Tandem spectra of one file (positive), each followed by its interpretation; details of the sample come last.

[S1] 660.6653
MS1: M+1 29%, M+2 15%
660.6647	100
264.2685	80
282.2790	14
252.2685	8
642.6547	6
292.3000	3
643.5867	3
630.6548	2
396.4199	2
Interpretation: Ion formula C44H86NO2+; adduct and structure open. Likely class: Sphingolipids. Retention time: 9.7 min. CE 21.
Peaks:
- m/z 660.6647 C44H86NO2+ (precursor)
- m/z 642.6547 C44H84NO+ (loss of H2O)
- m/z 292.3000 C20H38N+
- m/z 282.2790 C18H36NO+
- m/z 264.2685 C18H34N+
- m/z 252.2685 C17H34N+

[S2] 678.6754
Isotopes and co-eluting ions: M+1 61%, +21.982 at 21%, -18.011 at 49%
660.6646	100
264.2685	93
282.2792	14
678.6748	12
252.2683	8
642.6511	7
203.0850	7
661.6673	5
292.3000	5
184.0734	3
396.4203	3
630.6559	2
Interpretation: Head-group and chain ions give ceramide: Cer 18:1;O2/26:0, C44H87NO3, [M+H]+. Double-bond positions are not determined. Retention time: 9.7 min. CE 21.
Peaks:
- m/z 678.6748 C44H88NO3+ (precursor)
- m/z 660.6646 C44H86NO2+ (loss of H2O)
- m/z 292.3000 C20H38N+
- m/z 282.2792 C18H36NO+
- m/z 264.2685 C18H34N+
- m/z 252.2683 C17H34N+

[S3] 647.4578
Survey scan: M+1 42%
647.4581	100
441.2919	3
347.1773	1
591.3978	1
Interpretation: Likely formula C42H63O3P ([M+H]+, ion C42H64O3P+). Likely class: Benzene and substituted derivatives. Retention time: 9.9 min. CE 21.
Peaks:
- m/z 647.4581 C42H64O3P+ (precursor)
- m/z 347.1773 C20H28O3P+
Candidates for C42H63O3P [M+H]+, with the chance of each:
- Irgafos 168, CC(C)(C)c1ccc(OP(Oc2ccc(C(C)(C)C)cc2C(C)(C)C)Oc2ccc(C(C)(C)C)cc2C(C)(C)C)c(C(C)(C)C)c1: 0.44
- tris(3,5-ditert-butylphenyl) phosphite, CC(C)(C)c1cc(OP(Oc2cc(C(C)(C)C)cc(C(C)(C)C)c2)Oc2cc(C(C)(C)C)cc(C(C)(C)C)c2)cc(C(C)(C)C)c1: 0.03
- not listed: 0.53

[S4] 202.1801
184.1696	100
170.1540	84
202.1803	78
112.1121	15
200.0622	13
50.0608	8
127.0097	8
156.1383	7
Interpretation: Likely formula C11H23NO2 ([M+H]+, ion C11H24NO2+). Retention time: 10.2 min. CE 21.
Peaks:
- m/z 202.1803 C11H24NO2+ (precursor)
- m/z 184.1696 C11H22NO+ (loss of H2O)
- m/z 170.1540 C10H20NO+ (loss of CH4O)
- m/z 156.1383 C9H18NO+ (loss of C2H6O)
- m/z 112.1121 C7H14N+ (loss of C4H10O2)
Candidates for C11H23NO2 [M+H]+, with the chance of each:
- 11-aminoundecanoicacid, NCCCCCCCCCCC(=O)O: 0.11
- not listed: 0.89

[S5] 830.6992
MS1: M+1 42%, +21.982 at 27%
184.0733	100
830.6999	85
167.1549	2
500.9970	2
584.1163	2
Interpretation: Level 3: PC O-40:1 | C48H96NO7P | [M+H]+. Retention time: 9.7 min. CE 21.
Peaks:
- m/z 830.6999 C48H97NO7P+ (precursor)
- m/z 184.0733 C5H15NO4P+

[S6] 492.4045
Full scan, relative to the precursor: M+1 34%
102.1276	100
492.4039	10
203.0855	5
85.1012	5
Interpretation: Best ion formula, uncertain: C30H54NO4+. Retention time: 10.1 min. CE 21.
Peaks:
- m/z 492.4039 C30H54NO4+ (precursor)
- m/z 102.1276 C6H16N+
- m/z 85.1012 C6H13+

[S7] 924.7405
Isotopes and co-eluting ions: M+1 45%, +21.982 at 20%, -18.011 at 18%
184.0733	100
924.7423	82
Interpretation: phosphatidylcholine; PC 46:3; C54H102NO8P; [M+H]+. Retention time: 10.0 min. CE 21.
Peaks:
- m/z 924.7423 C54H103NO8P+ (precursor)
- m/z 184.0733 C5H15NO4P+

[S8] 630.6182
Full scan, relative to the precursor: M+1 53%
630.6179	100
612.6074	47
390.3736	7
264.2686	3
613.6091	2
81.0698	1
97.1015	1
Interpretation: Ion formula C42H80NO2+; adduct and structure open. Retention time: 10.2 min. CE 21.
Peaks:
- m/z 630.6179 C42H80NO2+ (precursor)
- m/z 612.6074 C42H78NO+ (loss of H2O)
- m/z 390.3736 C26H48NO+
- m/z 264.2686 C18H34N+

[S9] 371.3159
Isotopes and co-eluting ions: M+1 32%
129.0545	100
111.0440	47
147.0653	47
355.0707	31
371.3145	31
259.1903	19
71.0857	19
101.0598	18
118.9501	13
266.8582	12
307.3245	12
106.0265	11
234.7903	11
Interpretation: C22H42O4, [M+H]+: Di(2-ethylhexyl) adipate or an isomer (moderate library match). CCCCC(CC)COC(=O)CCCCC(=O)OCC(CC)CCCC. (Lipids and lipid-like molecules / Fatty Acyls). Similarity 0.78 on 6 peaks. Retention time: 9.7 min. CE 21.
Peaks:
- m/z 371.3145 C22H43O4+ (precursor)
- m/z 259.1903 C14H27O4+
- m/z 147.0653 C6H11O4+
- m/z 129.0545 C6H9O3+
- m/z 111.0440 C6H7O2+
- m/z 101.0598 C5H9O2+
- m/z 71.0857 C5H11+

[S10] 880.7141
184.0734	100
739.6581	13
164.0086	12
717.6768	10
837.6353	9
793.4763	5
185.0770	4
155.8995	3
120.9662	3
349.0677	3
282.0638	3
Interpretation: ether phosphatidylcholine; PC O-44:4; C52H98NO7P; [M+H]+. Retention time: 9.6 min. CE 21.
Peaks:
- m/z 739.6581 C49H87O4+
- m/z 717.6768 C47H89O4+
- m/z 184.0734 C5H15NO4P+

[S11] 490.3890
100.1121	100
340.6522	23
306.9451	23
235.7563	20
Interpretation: Ion formula C30H52NO4+; adduct and structure open. Likely class: Steroids and steroid derivatives. Retention time: 9.7 min. CE 21.
Peaks:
- m/z 100.1121 C6H14N+

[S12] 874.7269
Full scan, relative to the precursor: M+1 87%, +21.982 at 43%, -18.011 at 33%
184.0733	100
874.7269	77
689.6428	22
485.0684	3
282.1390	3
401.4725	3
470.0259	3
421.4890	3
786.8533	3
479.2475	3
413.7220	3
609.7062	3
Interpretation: Lipid: PC 42:0 (C50H100NO8P, [M+H]+). Retention time: 10.0 min. CE 21.
Peaks:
- m/z 874.7269 C50H101NO8P+ (precursor)
- m/z 689.6428 C45H85O4+
- m/z 184.0733 C5H15NO4P+

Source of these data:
Organism: Homo sapiens; human cytomegalovirus
Mass spectrometer: Thermo Orbitrap Exploris 240
Dose: 100 ug/mL
Treatment: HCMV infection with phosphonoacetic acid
Time: 72 hours post infection
Method: positive mode, reversed phase C18
Strain: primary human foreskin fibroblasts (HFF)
Material: cultured primary fibroblast cells
Data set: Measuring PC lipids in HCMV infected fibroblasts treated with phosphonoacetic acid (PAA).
